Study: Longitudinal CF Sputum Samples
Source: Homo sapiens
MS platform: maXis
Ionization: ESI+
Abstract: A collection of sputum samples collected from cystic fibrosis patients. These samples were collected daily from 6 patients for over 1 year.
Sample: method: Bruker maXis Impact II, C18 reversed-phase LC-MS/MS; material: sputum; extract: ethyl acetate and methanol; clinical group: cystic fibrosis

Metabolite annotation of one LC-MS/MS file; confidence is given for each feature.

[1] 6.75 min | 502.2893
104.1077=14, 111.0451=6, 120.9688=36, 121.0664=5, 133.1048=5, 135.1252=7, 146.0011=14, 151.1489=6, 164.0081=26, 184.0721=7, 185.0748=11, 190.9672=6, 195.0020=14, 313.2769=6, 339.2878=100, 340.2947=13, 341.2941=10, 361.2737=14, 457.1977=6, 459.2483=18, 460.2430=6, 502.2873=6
Ion formula C23H46NNaO7P+; adduct and structure open. Likely class: Glycerophospholipids.
Peak formulas, by exact mass: 502.2873 C23H46NNaO7P+ precursor; 460.2430 C20H40NNaO7P+ (loss of C3H6); 459.2483 C21H41NaO7P+ (loss of C2H5N); 195.0020 C3H9NaO6P+; 164.0081 C2H8NNaO4P+; 151.1489 C11H19+; 146.0011 C4H5NO3P+; 120.9688 C2H2O4P+; 111.0451 C6H7O2+; 104.1077 C5H14NO+

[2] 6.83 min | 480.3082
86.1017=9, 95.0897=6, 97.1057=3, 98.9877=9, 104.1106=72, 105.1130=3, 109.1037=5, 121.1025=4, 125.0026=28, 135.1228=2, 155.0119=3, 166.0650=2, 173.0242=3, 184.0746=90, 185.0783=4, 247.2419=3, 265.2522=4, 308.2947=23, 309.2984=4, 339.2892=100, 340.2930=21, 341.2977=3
Ion formula C23H47NO7P+; adduct and structure open. Likely class: Glycerophospholipids.
Peak formulas, by exact mass: 339.2892 C21H39O3+; 308.2947 C20H38NO+; 265.2522 C18H33O+; 121.1025 C9H13+

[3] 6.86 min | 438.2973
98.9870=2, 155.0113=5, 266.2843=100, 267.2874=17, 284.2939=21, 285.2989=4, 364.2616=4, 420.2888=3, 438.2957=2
C21H44NO6P, seen as [M+H]+: LPE O-16:1. Compound class: ether lysophosphatidylethanolamine.
Peak formulas, by exact mass: 438.2957 C21H45NO6P+ precursor; 420.2888 C21H43NO5P+ (loss of H2O); 364.2616 C18H39NO4P+ (loss of C3H6O2); 284.2939 C18H38NO+; 266.2843 C18H36N+; 155.0113 C3H8O5P+

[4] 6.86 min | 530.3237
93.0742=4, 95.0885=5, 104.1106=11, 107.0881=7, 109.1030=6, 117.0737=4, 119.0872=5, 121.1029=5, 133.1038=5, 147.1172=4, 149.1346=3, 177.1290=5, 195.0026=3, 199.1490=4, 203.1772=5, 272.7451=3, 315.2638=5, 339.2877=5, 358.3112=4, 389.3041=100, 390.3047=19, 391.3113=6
LPE 22:4, C27H48NO7P, [M+H]+; lysophosphatidylethanolamine by its class-specific fragments.
Peak formulas, by exact mass: 389.3041 C25H41O3+; 358.3112 C24H40NO+; 339.2877 C21H39O3+; 147.1172 C11H15+

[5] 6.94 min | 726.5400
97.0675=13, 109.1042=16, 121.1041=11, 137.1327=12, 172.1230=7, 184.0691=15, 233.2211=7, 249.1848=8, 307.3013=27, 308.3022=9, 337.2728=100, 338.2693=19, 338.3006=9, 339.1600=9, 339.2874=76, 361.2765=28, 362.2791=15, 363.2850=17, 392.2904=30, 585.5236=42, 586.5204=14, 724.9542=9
Ion formula C41H77NO7P+; adduct and structure open. Likely class: Glycerophospholipids.
Peak formulas, by exact mass: 586.5204 C38H68NO3+; 585.5236 C39H69O3+; 392.2904 C20H43NO4P+; 362.2791 C23H38O3+•; 339.2874 C21H39O3+; 339.1600 C21H23O4+; 338.2693 C20H36NO3+; 337.2728 C21H37O3+; 307.3013 C21H39O+; 249.1848 C16H25O2+; 137.1327 C10H17+

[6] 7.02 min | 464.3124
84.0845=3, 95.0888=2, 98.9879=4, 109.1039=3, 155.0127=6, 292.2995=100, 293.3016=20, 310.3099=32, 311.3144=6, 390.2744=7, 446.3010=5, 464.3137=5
[M+H]+ of LPE O-18:2, C23H46NO6P; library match, given at the level the spectrum supports. The chain is known only by its carbons and double bonds.
Peak formulas, by exact mass: 464.3137 C23H47NO6P+ precursor; 446.3010 C23H45NO5P+ (loss of H2O); 390.2744 C20H41NO4P+ (loss of C3H6O2); 310.3099 C20H40NO+; 292.2995 C20H38N+

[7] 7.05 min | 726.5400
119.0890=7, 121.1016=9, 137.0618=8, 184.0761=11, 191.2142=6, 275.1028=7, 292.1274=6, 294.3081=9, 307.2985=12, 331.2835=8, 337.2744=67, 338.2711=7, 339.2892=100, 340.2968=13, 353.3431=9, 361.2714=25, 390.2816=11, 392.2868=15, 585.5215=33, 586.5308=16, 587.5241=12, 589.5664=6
Ion formula C41H77NO7P+; adduct and structure open. Likely class: Glycerophospholipids.
Peak formulas, by exact mass: 586.5308 C35H73NO3P+; 585.5215 C39H69O3+; 390.2816 C27H36NO+; 361.2714 C23H37O3+; 353.3431 C23H45O2+; 339.2892 C21H39O3+; 338.2711 C20H36NO3+; 337.2744 C21H37O3+; 331.2835 C19H39O4+; 307.2985 C21H39O+; 275.1028 C12H20O5P+; 121.1016 C9H13+

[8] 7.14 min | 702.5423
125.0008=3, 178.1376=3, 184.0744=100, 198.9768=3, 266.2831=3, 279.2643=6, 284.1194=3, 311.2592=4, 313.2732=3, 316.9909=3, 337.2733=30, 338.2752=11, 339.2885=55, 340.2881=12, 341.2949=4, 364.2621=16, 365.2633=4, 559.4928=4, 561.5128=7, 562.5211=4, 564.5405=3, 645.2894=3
Ion formula C39H77NO7P+; adduct and structure open. Likely class: Glycerophospholipids.
Peak formulas, by exact mass: 562.5211 C36H68NO3+; 339.2885 C21H39O3+; 337.2733 C21H37O3+

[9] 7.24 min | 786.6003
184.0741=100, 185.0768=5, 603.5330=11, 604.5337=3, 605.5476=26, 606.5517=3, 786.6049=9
Fragments are those of a phosphatidylcholine. Mass fits PC 36:2, C44H84NO8P, as [M+H]+.
Peak formulas, by exact mass: 786.6049 C44H85NO8P+ precursor; 605.5476 C39H73O4+; 603.5330 C39H71O4+

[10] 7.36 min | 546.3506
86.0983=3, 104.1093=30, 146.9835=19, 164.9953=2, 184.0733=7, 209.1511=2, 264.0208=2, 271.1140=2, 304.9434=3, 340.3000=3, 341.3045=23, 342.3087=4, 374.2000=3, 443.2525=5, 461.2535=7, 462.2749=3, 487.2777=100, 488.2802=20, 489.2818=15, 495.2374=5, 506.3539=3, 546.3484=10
Level 3: C26H54NO7P | [M+Na]+ | LPC 18:0 or isomer.
Peak formulas, by exact mass: 546.3484 C26H54NNaO7P+ precursor; 487.2777 C23H45NaO7P+ (loss of C3H9N); 443.2525 C21H41NaO6P+; 341.3045 C21H41O3+; 146.9835 C4H4O4P+

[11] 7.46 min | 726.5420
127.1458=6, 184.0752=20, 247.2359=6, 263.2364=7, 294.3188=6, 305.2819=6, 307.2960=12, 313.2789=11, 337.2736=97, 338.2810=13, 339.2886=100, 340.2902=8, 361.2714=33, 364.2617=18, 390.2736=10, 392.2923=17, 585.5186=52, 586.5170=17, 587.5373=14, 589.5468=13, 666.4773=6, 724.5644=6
Ion formula C41H77NO7P+; adduct and structure open. Likely class: Glycerophospholipids.
Peak formulas, by exact mass: 587.5373 C39H71O3+; 390.2736 C24H38O4+•; 361.2714 C23H37O3+; 339.2886 C21H39O3+; 338.2810 C17H41NO3P+; 337.2736 C21H37O3+; 313.2789 C22H35N+•; 305.2819 C21H37O+; 263.2364 C18H31O+

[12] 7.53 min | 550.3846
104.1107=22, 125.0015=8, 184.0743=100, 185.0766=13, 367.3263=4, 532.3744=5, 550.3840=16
Lipid LPC 20:1 (C28H56NO7P, [M+H]+); chains and positions are not fixed.
Peak formulas, by exact mass: 550.3840 C28H57NO7P+ precursor; 532.3744 C28H55NO6P+ (loss of H2O)
